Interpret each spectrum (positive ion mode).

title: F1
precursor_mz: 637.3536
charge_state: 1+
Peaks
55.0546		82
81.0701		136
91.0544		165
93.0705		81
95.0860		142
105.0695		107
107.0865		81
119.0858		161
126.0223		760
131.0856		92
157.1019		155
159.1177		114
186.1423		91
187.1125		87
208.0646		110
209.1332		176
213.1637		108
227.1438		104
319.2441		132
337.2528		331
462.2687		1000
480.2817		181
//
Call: C33H53N2O8S+; most likely C33H49NO8S as [M+NH4]+. No structure assigned. Likely class: Steroids and steroid derivatives. (p = 0.92). It comes off at 7.4 min.
Annotated peaks: m/z 55.0546 C4H7+; m/z 81.0701 C6H9+; m/z 91.0544 C7H7+; m/z 93.0705 C7H9+; m/z 95.0860 C7H11+; m/z 105.0695 C8H9+; m/z 107.0865 C8H11+; m/z 119.0858 C9H11+; m/z 126.0223 C2H8NO3S+; m/z 131.0856 C10H11+; m/z 157.1019 C12H13+; m/z 159.1177 C12H15+; m/z 187.1125 C13H15O+; m/z 208.0646 C7H14NO4S+; m/z 213.1637 C16H21+; m/z 227.1438 C16H19O+; m/z 319.2441 C24H31+; m/z 462.2687 C26H40NO4S+
Structure candidates for C33H49NO8S [M+NH4]+, most likely first: CC(CCC(=O)NCCS(=O)(=O)O)C1CCC2C3C(O)CC4CC(OC(=O)c5ccccc5)CCC4(C)C3CC(O)C12C (in silico) 19%; CC(CCC(=O)NCCS(=O)(=O)O)C1CCC2C3C(O)CC4CC(O)CCC4(C)C3CC(OC(=O)c3ccccc3)C12C (in silico) 3%; other 78%

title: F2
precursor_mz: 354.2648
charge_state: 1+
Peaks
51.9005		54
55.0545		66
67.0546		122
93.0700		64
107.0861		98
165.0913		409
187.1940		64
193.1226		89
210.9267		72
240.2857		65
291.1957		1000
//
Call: Best ion formula, uncertain: C20H36NO4+. (p = 0.79). It comes off at 7.4 min.
Annotated peaks: m/z 55.0545 C4H7+; m/z 67.0546 C5H7+; m/z 93.0700 C7H9+; m/z 107.0861 C8H11+; m/z 165.0913 C10H13O2+; m/z 193.1226 C12H17O2+; m/z 291.1957 C18H27O3+

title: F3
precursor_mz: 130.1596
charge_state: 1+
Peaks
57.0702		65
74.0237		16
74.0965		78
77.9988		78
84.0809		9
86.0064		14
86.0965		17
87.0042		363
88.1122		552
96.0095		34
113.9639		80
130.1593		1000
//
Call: Composition C8H20N+; not identified further. Likely class: Organonitrogen compounds. (p = 1.00). It comes off at 7.4 min.
Annotated peaks: m/z 57.0702 C4H9+; m/z 74.0965 C4H12N+; m/z 88.1122 C5H14N+; m/z 130.1593 C8H20N+ precursor

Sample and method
Organism or sample type: Mus musculus
Instrument: Q Exactive
Project: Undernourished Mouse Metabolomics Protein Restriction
